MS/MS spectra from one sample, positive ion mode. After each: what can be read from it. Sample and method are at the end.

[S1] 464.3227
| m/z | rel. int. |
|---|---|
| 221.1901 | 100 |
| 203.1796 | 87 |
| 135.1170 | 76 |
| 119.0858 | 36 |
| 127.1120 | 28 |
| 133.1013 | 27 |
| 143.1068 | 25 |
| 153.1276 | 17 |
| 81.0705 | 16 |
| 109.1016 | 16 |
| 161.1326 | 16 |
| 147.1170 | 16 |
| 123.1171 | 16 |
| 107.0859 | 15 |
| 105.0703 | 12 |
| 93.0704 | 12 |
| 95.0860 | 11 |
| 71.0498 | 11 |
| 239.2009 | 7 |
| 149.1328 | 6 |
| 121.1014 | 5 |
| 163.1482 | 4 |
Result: Likely formula C23H42O8 ([M+NH4]+, ion C23H46NO8+). RT = 308 s.
Fragment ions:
  71.0498 C4H7O+
  81.0705 C6H9+
  93.0704 C7H9+
  95.0860 C7H11+
  105.0703 C8H9+
  107.0859 C8H11+
  109.1016 C8H13+
  119.0858 C9H11+
  121.1014 C9H13+
  123.1171 C9H15+
  127.1120 C8H15O+
  133.1013 C10H13+
  135.1170 C10H15+
  143.1068 C8H15O2+
  147.1170 C11H15+
  149.1328 C11H17+
  153.1276 C10H17O+
  161.1326 C12H17+
  163.1482 C12H19+
  203.1796 C15H23+
  221.1901 C15H25O+
  239.2009 C15H27O2+

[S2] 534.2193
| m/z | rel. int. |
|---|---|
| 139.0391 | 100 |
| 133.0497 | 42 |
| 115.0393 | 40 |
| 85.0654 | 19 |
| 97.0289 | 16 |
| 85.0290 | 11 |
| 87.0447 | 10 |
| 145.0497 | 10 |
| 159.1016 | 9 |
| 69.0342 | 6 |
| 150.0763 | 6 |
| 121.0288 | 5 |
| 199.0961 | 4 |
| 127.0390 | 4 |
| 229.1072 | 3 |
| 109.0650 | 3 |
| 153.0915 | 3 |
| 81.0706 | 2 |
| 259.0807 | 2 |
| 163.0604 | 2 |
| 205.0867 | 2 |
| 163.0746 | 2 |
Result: Likely formula C23H32O13 ([M+NH4]+, ion C23H36NO13+). Class: Fatty Acyls. RT = 316 s.
Fragment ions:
  69.0342 C4H5O+
  85.0290 C4H5O2+
  85.0654 C5H9O+
  87.0447 C4H7O2+
  97.0289 C5H5O2+
  115.0393 C5H7O3+
  121.0288 C7H5O2+
  133.0497 C5H9O4+
  139.0391 C7H7O3+
  145.0497 C6H9O4+
  150.0763 C5H12NO4+
  159.1016 C8H15O3+

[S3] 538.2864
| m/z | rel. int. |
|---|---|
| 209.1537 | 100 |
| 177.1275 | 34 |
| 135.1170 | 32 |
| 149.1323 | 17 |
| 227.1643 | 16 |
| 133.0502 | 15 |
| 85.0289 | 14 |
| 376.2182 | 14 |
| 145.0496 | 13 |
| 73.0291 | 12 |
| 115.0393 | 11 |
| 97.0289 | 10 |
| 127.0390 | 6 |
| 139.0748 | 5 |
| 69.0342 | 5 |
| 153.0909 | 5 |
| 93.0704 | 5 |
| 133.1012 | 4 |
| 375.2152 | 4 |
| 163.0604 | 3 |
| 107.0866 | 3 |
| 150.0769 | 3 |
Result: Likely formula C24H40O12 ([M+NH4]+, ion C24H44NO12+). RT = 321 s.
Fragment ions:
  69.0342 C4H5O+
  73.0291 C3H5O2+
  85.0289 C4H5O2+
  93.0704 C7H9+
  97.0289 C5H5O2+
  115.0393 C5H7O3+
  127.0390 C6H7O3+
  133.0502 C5H9O4+
  135.1170 C10H15+
  139.0748 C8H11O2+
  145.0496 C6H9O4+
  149.1323 C11H17+
  153.0909 C9H13O2+
  177.1275 C12H17O+
  209.1537 C13H21O2+
  227.1643 C13H23O3+

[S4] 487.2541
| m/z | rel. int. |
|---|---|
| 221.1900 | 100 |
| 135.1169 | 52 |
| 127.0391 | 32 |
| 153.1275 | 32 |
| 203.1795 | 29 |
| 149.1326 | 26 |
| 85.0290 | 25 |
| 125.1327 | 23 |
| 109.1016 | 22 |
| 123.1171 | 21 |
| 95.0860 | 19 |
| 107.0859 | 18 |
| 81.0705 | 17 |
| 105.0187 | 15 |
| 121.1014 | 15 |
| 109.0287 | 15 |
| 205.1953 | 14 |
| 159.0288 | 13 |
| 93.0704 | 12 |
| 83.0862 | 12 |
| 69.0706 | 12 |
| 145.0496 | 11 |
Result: Ion formula C24H39O10+; adduct and structure open. RT = 330 s.
Fragment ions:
  69.0706 C5H9+
  81.0705 C6H9+
  83.0862 C6H11+
  85.0290 C4H5O2+
  93.0704 C7H9+
  95.0860 C7H11+
  105.0187 C3H5O4+
  107.0859 C8H11+
  109.0287 C6H5O2+
  109.1016 C8H13+
  121.1014 C9H13+
  123.1171 C9H15+
  125.1327 C9H17+
  127.0391 C6H7O3+
  135.1169 C10H15+
  145.0496 C6H9O4+
  149.1326 C11H17+
  153.1275 C10H17O+
  159.0288 C6H7O5+
  203.1795 C15H23+
  205.1953 C15H25+
  221.1900 C15H25O+

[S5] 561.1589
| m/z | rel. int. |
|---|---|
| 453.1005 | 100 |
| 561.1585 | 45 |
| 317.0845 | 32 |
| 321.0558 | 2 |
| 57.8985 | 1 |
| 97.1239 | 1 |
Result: Likely formula C25H30O13 ([M+Na]+, ion C25H30NaO13+). RT = 334 s.
Fragment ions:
  317.0845 C11H18NaO9+
  453.1005 C18H22NaO12+ (C7H8O lost)
  561.1585 C25H30NaO13+ (precursor)

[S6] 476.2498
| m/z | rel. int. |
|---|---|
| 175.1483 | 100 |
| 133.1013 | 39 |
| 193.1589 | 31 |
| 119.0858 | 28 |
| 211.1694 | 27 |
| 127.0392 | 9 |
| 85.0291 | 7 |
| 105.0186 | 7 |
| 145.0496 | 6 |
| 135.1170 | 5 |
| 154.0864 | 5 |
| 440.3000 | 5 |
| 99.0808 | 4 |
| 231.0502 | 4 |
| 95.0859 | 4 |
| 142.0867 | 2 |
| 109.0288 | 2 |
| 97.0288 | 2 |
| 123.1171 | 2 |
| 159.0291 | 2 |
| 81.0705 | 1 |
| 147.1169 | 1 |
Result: Likely formula C22H34O10 ([M+NH4]+, ion C22H38NO10+). RT = 314 s.
Structure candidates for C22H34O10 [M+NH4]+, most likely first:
  38% CC1=CC(=O)CC(C)(C)C1CCC(C)OC1OC(COC(=O)CC(=O)O)C(O)C(O)C1O
  4% CC(=O)CCC1=C(C)CC(OC2OC(COC(=O)CC(=O)O)C(O)C(O)C2O)CC1(C)C (in silico)
  58% other
Fragment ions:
  85.0291 C4H5O2+
  105.0186 C3H5O4+
  119.0858 C9H11+
  127.0392 C6H7O3+
  133.1013 C10H13+
  135.1170 C10H15+
  145.0496 C6H9O4+
  154.0864 C8H12NO2+
  175.1483 C13H19+
  193.1589 C13H21O+
  211.1694 C13H23O2+

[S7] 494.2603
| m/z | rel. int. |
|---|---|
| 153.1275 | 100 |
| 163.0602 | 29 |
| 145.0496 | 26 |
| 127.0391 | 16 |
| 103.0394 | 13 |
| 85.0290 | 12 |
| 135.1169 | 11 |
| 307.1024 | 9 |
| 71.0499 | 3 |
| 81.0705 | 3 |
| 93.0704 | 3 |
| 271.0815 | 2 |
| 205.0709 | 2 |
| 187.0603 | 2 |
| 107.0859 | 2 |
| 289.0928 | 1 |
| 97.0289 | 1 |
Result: Likely formula C22H36O11 ([M+NH4]+, ion C22H40NO11+). RT = 310 s.
Fragment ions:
  85.0290 C4H5O2+
  103.0394 C4H7O3+
  127.0391 C6H7O3+
  135.1169 C10H15+
  145.0496 C6H9O4+
  153.1275 C10H17O+
  163.0602 C6H11O5+
  307.1024 C12H19O9+ (C10H21NO2 lost)

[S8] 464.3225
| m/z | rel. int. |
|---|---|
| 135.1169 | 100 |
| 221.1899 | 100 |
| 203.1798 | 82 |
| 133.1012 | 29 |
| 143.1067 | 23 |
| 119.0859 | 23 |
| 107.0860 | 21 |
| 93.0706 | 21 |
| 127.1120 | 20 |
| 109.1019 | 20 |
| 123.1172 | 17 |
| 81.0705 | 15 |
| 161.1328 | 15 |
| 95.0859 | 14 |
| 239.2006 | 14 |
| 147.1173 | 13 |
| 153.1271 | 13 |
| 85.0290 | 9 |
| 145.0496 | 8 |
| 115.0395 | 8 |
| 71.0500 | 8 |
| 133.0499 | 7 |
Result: Likely formula C23H42O8 ([M+NH4]+, ion C23H46NO8+). RT = 314 s.
Fragment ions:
  71.0500 C4H7O+
  81.0705 C6H9+
  85.0290 C4H5O2+
  93.0706 C7H9+
  95.0859 C7H11+
  107.0860 C8H11+
  109.1019 C8H13+
  115.0395 C5H7O3+
  119.0859 C9H11+
  123.1172 C9H15+
  127.1120 C8H15O+
  133.0499 C5H9O4+
  133.1012 C10H13+
  135.1169 C10H15+
  143.1067 C8H15O2+
  145.0496 C6H9O4+
  147.1173 C11H15+
  153.1271 C10H17O+
  161.1328 C12H17+
  203.1798 C15H23+
  221.1899 C15H25O+
  239.2006 C15H27O2+

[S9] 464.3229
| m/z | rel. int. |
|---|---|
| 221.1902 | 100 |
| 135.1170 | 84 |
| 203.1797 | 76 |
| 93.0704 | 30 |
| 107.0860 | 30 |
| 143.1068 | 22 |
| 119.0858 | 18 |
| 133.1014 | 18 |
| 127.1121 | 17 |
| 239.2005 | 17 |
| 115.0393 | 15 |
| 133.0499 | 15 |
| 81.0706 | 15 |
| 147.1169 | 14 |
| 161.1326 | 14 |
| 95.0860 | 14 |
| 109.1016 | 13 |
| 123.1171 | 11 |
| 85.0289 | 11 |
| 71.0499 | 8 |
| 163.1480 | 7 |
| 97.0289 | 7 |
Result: Likely formula C23H42O8 ([M+NH4]+, ion C23H46NO8+). RT = 317 s.
Fragment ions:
  71.0499 C4H7O+
  81.0706 C6H9+
  85.0289 C4H5O2+
  93.0704 C7H9+
  95.0860 C7H11+
  97.0289 C5H5O2+
  107.0860 C8H11+
  109.1016 C8H13+
  115.0393 C5H7O3+
  119.0858 C9H11+
  123.1171 C9H15+
  127.1121 C8H15O+
  133.0499 C5H9O4+
  133.1014 C10H13+
  135.1170 C10H15+
  143.1068 C8H15O2+
  147.1169 C11H15+
  161.1326 C12H17+
  163.1480 C12H19+
  203.1797 C15H23+
  221.1902 C15H25O+
  239.2005 C15H27O2+

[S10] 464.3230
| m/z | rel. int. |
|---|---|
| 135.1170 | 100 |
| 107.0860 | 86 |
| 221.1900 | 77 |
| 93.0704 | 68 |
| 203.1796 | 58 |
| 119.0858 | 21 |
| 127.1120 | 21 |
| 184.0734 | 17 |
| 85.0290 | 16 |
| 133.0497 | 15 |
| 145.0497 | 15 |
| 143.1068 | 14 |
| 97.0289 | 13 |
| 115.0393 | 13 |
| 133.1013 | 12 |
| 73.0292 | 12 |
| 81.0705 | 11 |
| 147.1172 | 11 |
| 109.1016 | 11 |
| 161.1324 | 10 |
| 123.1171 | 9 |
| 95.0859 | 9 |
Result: Likely formula C23H42O8 ([M+NH4]+, ion C23H46NO8+). RT = 318 s.
Fragment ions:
  73.0292 C3H5O2+
  81.0705 C6H9+
  85.0290 C4H5O2+
  93.0704 C7H9+
  95.0859 C7H11+
  97.0289 C5H5O2+
  107.0860 C8H11+
  109.1016 C8H13+
  115.0393 C5H7O3+
  119.0858 C9H11+
  123.1171 C9H15+
  127.1120 C8H15O+
  133.0497 C5H9O4+
  133.1013 C10H13+
  135.1170 C10H15+
  143.1068 C8H15O2+
  145.0497 C6H9O4+
  147.1172 C11H15+
  161.1324 C12H17+
  184.0734 C9H12O4+•
  203.1796 C15H23+
  221.1900 C15H25O+

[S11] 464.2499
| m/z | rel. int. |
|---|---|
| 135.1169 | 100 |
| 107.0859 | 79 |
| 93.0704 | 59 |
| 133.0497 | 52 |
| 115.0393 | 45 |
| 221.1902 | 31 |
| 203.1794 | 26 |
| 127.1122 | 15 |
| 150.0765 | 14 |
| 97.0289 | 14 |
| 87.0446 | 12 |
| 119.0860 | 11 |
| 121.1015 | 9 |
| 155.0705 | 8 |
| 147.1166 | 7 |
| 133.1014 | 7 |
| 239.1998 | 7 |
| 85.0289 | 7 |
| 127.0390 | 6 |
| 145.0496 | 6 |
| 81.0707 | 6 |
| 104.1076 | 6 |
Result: Ion formula C21H38NO10+; adduct and structure open. Class: Prenol lipids. RT = 324 s.
Fragment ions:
  81.0707 C6H9+
  85.0289 C4H5O2+
  87.0446 C4H7O2+
  93.0704 C7H9+
  97.0289 C5H5O2+
  107.0859 C8H11+
  115.0393 C5H7O3+
  119.0860 C9H11+
  121.1015 C9H13+
  127.0390 C6H7O3+
  127.1122 C8H15O+
  133.0497 C5H9O4+
  133.1014 C10H13+
  135.1169 C10H15+
  145.0496 C6H9O4+
  147.1166 C11H15+
  150.0765 C5H12NO4+
  155.0705 C8H11O3+
  203.1794 C15H23+
  221.1902 C15H25O+

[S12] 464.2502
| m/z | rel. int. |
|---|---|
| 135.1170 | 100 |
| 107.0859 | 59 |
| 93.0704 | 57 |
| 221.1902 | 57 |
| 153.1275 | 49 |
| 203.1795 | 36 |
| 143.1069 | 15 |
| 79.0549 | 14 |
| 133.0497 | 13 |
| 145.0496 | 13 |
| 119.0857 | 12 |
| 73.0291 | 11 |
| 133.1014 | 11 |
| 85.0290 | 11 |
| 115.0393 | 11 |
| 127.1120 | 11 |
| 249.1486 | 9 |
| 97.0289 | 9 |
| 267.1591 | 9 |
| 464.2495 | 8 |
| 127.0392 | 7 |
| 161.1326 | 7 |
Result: Likely formula C21H34O10 ([M+NH4]+, ion C21H38NO10+). RT = 310 s.
Fragment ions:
  73.0291 C3H5O2+
  79.0549 C6H7+
  85.0290 C4H5O2+
  93.0704 C7H9+
  97.0289 C5H5O2+
  107.0859 C8H11+
  115.0393 C5H7O3+
  119.0857 C9H11+
  127.0392 C6H7O3+
  127.1120 C8H15O+
  133.0497 C5H9O4+
  133.1014 C10H13+
  135.1170 C10H15+
  143.1069 C8H15O2+
  145.0496 C6H9O4+
  153.1275 C10H17O+
  161.1326 C12H17+
  203.1795 C15H23+
  221.1902 C15H25O+
  249.1486 C15H21O3+
  267.1591 C15H23O4+ (C6H15NO6 lost)
  464.2495 C21H38NO10+ (precursor)

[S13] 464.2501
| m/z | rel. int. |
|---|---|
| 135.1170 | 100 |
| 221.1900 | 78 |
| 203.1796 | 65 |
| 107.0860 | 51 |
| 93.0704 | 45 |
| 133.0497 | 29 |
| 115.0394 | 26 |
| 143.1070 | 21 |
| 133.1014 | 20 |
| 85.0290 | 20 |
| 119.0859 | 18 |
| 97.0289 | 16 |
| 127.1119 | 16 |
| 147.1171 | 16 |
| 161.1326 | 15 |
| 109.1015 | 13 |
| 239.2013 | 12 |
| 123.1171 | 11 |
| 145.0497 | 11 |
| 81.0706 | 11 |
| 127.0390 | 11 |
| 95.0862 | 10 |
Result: Likely formula C21H34O10 ([M+NH4]+, ion C21H38NO10+). RT = 316 s.
Fragment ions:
  81.0706 C6H9+
  85.0290 C4H5O2+
  93.0704 C7H9+
  95.0862 C7H11+
  97.0289 C5H5O2+
  107.0860 C8H11+
  109.1015 C8H13+
  115.0394 C5H7O3+
  119.0859 C9H11+
  123.1171 C9H15+
  127.0390 C6H7O3+
  127.1119 C8H15O+
  133.0497 C5H9O4+
  133.1014 C10H13+
  135.1170 C10H15+
  143.1070 C8H15O2+
  145.0497 C6H9O4+
  147.1171 C11H15+
  161.1326 C12H17+
  203.1796 C15H23+
  221.1900 C15H25O+
  239.2013 C15H27O2+

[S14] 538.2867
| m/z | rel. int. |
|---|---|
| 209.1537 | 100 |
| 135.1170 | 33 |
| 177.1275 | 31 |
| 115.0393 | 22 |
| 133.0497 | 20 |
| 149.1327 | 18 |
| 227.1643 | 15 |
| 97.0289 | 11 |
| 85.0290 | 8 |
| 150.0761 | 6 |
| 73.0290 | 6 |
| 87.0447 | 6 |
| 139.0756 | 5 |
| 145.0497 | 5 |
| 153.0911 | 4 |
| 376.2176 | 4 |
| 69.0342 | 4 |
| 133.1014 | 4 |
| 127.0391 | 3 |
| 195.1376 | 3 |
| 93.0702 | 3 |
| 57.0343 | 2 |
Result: Likely formula C24H40O12 ([M+NH4]+, ion C24H44NO12+). RT = 323 s.
Fragment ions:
  69.0342 C4H5O+
  73.0290 C3H5O2+
  85.0290 C4H5O2+
  87.0447 C4H7O2+
  97.0289 C5H5O2+
  115.0393 C5H7O3+
  133.0497 C5H9O4+
  135.1170 C10H15+
  139.0756 C8H11O2+
  145.0497 C6H9O4+
  149.1327 C11H17+
  150.0761 C5H12NO4+
  153.0911 C9H13O2+
  177.1275 C12H17O+
  209.1537 C13H21O2+
  227.1643 C13H23O3+

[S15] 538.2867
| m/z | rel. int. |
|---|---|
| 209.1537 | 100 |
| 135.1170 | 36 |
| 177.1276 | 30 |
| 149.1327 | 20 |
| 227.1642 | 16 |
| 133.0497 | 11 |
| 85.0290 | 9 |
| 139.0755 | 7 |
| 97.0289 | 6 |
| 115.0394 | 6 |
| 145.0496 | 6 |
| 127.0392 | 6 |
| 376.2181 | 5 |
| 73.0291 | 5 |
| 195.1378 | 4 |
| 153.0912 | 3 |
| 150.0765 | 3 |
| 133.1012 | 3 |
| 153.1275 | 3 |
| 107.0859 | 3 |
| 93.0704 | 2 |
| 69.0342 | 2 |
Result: Likely formula C24H40O12 ([M+NH4]+, ion C24H44NO12+). RT = 318 s.
Fragment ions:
  73.0291 C3H5O2+
  85.0290 C4H5O2+
  97.0289 C5H5O2+
  115.0394 C5H7O3+
  127.0392 C6H7O3+
  133.0497 C5H9O4+
  135.1170 C10H15+
  139.0755 C8H11O2+
  145.0496 C6H9O4+
  149.1327 C11H17+
  177.1276 C12H17O+
  195.1378 C12H19O2+
  209.1537 C13H21O2+
  227.1642 C13H23O3+

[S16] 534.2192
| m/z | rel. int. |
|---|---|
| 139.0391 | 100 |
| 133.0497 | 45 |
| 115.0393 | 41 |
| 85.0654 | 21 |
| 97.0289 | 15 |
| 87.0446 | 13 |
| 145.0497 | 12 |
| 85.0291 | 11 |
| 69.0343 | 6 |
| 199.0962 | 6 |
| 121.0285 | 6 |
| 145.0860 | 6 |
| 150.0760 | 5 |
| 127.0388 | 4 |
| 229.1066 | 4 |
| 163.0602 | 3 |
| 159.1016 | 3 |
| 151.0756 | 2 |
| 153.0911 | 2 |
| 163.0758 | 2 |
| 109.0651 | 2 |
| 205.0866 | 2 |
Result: Likely formula C23H32O13 ([M+NH4]+, ion C23H36NO13+). Class: Fatty Acyls. RT = 315 s.
Fragment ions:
  69.0343 C4H5O+
  85.0291 C4H5O2+
  85.0654 C5H9O+
  87.0446 C4H7O2+
  97.0289 C5H5O2+
  115.0393 C5H7O3+
  121.0285 C7H5O2+
  127.0388 C6H7O3+
  133.0497 C5H9O4+
  139.0391 C7H7O3+
  145.0497 C6H9O4+
  145.0860 C7H13O3+
  150.0760 C5H12NO4+
  199.0962 C10H15O4+

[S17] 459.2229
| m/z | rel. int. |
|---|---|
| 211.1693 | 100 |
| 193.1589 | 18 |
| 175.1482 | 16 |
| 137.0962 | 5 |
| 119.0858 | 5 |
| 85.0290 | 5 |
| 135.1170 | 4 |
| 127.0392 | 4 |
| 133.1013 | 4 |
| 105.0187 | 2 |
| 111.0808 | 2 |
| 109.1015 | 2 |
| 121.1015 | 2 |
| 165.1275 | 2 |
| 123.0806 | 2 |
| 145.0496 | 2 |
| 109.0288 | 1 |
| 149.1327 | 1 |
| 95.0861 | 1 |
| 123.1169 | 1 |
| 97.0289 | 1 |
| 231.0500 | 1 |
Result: Ion formula C22H35O10+; adduct and structure open. Class: Fatty Acyls. RT = 313 s.
Fragment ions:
  85.0290 C4H5O2+
  119.0858 C9H11+
  127.0392 C6H7O3+
  135.1170 C10H15+
  137.0962 C9H13O+
  175.1482 C13H19+
  193.1589 C13H21O+
  211.1693 C13H23O2+

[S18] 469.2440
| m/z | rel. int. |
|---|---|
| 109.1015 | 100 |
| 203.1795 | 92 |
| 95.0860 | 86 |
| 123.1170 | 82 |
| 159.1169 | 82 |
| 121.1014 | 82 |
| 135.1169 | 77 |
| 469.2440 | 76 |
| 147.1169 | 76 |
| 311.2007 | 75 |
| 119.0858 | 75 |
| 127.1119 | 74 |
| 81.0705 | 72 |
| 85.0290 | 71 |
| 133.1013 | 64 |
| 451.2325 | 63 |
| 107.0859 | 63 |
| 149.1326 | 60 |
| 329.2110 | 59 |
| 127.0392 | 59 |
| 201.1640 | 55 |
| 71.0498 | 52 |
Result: Best ion formula, uncertain: C24H37O9+. RT = 330 s.
Fragment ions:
  71.0498 C4H7O+
  81.0705 C6H9+
  85.0290 C4H5O2+
  95.0860 C7H11+
  107.0859 C8H11+
  109.1015 C8H13+
  119.0858 C9H11+
  121.1014 C9H13+
  123.1170 C9H15+
  127.0392 C6H7O3+
  127.1119 C8H15O+
  133.1013 C10H13+
  135.1169 C10H15+
  147.1169 C11H15+
  149.1326 C11H17+
  159.1169 C12H15+
  201.1640 C15H21+
  203.1795 C15H23+
  311.2007 C21H27O2+ (C3H10O7 lost)
  469.2440 C24H37O9+ (precursor)

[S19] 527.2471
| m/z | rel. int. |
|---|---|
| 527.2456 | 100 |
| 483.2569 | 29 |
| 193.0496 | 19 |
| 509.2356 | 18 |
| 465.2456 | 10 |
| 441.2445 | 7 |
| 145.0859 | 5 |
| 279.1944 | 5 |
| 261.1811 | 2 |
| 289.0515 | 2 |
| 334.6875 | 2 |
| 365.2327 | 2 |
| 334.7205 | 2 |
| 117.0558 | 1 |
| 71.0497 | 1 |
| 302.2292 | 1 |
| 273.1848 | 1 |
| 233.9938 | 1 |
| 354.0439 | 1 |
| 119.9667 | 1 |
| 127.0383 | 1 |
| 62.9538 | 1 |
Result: Ion formula C24H40NaO11+; adduct and structure open. RT = 334 s.
Fragment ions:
  71.0497 C4H7O+
  117.0558 C5H9O3+
  145.0859 C7H13O3+
  193.0496 C10H9O4+
  279.1944 C15H28NaO3+
  365.2327 C21H33O5+ (C3H7NaO6 lost)
  483.2569 C23H40NaO9+ (CO2 lost)
  527.2456 C24H40NaO11+ (precursor)

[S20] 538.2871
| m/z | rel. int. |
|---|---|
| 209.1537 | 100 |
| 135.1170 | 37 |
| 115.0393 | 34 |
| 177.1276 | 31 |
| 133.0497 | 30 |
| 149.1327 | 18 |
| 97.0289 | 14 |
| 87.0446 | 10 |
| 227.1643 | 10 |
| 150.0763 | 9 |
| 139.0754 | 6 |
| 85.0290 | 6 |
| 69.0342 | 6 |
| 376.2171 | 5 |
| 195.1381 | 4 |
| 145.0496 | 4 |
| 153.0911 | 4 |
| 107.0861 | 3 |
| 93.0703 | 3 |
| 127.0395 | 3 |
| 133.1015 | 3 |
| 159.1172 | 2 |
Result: Likely formula C24H40O12 ([M+NH4]+, ion C24H44NO12+). RT = 322 s.
Fragment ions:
  69.0342 C4H5O+
  85.0290 C4H5O2+
  87.0446 C4H7O2+
  97.0289 C5H5O2+
  115.0393 C5H7O3+
  133.0497 C5H9O4+
  135.1170 C10H15+
  139.0754 C8H11O2+
  145.0496 C6H9O4+
  149.1327 C11H17+
  150.0763 C5H12NO4+
  153.0911 C9H13O2+
  177.1276 C12H17O+
  195.1381 C12H19O2+
  209.1537 C13H21O2+
  227.1643 C13H23O3+

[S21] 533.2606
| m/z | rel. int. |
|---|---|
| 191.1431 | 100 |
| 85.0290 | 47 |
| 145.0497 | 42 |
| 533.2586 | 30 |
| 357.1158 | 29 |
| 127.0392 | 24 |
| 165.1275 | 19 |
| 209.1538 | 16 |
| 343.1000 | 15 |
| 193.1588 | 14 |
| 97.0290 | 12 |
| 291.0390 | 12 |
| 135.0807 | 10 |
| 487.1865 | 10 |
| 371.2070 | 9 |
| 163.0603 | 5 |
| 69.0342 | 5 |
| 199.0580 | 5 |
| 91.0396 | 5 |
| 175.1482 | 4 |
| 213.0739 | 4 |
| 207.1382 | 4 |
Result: Ion formula C25H41O12+; adduct and structure open. RT = 322 s.
Fragment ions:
  69.0342 C4H5O+
  85.0290 C4H5O2+
  91.0396 C3H7O3+
  97.0290 C5H5O2+
  127.0392 C6H7O3+
  135.0807 C9H11O+
  145.0497 C6H9O4+
  163.0603 C6H11O5+
  165.1275 C11H17O+
  175.1482 C13H19+
  191.1431 C13H19O+
  193.1588 C13H21O+
  209.1538 C13H21O2+
  371.2070 C19H31O7+ (C6H10O5 lost)
  533.2586 C25H41O12+ (precursor)

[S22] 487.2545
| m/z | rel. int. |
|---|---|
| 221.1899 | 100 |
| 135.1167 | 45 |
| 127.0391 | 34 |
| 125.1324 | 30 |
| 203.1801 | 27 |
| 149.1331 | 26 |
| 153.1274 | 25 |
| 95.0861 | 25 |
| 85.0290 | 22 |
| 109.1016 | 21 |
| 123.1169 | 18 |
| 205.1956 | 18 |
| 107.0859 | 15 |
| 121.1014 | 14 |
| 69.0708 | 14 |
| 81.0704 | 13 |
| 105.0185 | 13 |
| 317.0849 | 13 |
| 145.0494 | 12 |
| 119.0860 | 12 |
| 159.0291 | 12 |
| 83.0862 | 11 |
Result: Ion formula C24H39O10+; adduct and structure open. RT = 335 s.
Fragment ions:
  69.0708 C5H9+
  81.0704 C6H9+
  83.0862 C6H11+
  85.0290 C4H5O2+
  95.0861 C7H11+
  105.0185 C3H5O4+
  107.0859 C8H11+
  109.1016 C8H13+
  119.0860 C9H11+
  121.1014 C9H13+
  123.1169 C9H15+
  125.1324 C9H17+
  127.0391 C6H7O3+
  135.1167 C10H15+
  145.0494 C6H9O4+
  149.1331 C11H17+
  153.1274 C10H17O+
  159.0291 C6H7O5+
  203.1801 C15H23+
  205.1956 C15H25+
  221.1899 C15H25O+

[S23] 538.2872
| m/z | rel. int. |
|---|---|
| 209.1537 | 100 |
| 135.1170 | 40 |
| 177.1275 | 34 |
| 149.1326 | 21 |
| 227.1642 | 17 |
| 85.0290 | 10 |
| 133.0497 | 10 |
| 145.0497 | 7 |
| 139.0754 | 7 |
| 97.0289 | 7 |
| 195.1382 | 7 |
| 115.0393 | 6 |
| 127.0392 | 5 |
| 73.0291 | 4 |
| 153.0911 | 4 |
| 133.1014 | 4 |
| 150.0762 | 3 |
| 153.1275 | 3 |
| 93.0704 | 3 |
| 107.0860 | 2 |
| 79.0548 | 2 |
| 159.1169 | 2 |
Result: Likely formula C24H40O12 ([M+NH4]+, ion C24H44NO12+). RT = 317 s.
Fragment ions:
  73.0291 C3H5O2+
  85.0290 C4H5O2+
  97.0289 C5H5O2+
  115.0393 C5H7O3+
  127.0392 C6H7O3+
  133.0497 C5H9O4+
  135.1170 C10H15+
  139.0754 C8H11O2+
  145.0497 C6H9O4+
  149.1326 C11H17+
  177.1275 C12H17O+
  195.1382 C12H19O2+
  209.1537 C13H21O2+
  227.1642 C13H23O3+

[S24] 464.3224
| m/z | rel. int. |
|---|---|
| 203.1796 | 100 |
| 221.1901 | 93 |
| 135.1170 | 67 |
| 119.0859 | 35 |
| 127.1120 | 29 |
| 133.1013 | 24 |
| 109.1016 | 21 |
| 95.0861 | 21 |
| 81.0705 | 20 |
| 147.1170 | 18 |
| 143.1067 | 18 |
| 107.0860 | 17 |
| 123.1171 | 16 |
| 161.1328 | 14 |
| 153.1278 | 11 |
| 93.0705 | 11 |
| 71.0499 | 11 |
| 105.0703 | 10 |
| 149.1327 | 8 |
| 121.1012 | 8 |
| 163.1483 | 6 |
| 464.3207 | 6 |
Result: Likely formula C23H42O8 ([M+NH4]+, ion C23H46NO8+). RT = 312 s.
Fragment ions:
  71.0499 C4H7O+
  81.0705 C6H9+
  93.0705 C7H9+
  95.0861 C7H11+
  105.0703 C8H9+
  107.0860 C8H11+
  109.1016 C8H13+
  119.0859 C9H11+
  121.1012 C9H13+
  123.1171 C9H15+
  127.1120 C8H15O+
  133.1013 C10H13+
  135.1170 C10H15+
  143.1067 C8H15O2+
  147.1170 C11H15+
  149.1327 C11H17+
  153.1278 C10H17O+
  161.1328 C12H17+
  163.1483 C12H19+
  203.1796 C15H23+
  221.1901 C15H25O+
  464.3207 C23H46NO8+ (precursor)

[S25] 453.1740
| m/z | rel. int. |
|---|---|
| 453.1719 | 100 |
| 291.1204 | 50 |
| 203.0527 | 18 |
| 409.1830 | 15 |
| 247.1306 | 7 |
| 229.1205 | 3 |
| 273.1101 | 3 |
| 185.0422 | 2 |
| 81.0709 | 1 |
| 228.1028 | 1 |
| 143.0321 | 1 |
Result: Likely formula C20H30O10 ([M+Na]+, ion C20H30NaO10+). RT = 305 s.
Fragment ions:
  185.0422 C6H10NaO5+
  203.0527 C6H12NaO6+
  229.1205 C13H18NaO2+
  247.1306 C13H20NaO3+
  273.1101 C14H18NaO4+ (C6H12O6 lost)
  291.1204 C14H20NaO5+ (C6H10O5 lost)
  453.1719 C20H30NaO10+ (precursor)

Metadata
Source: Betula papyrifera
Mass spectrometer: Orbitrap Fusion
Study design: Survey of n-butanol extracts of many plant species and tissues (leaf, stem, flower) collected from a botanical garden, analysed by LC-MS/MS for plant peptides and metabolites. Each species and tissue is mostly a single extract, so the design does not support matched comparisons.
Setting: botanical garden, adult live plants
Material: leaf
Project: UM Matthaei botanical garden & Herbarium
Keywords: Plant peptides
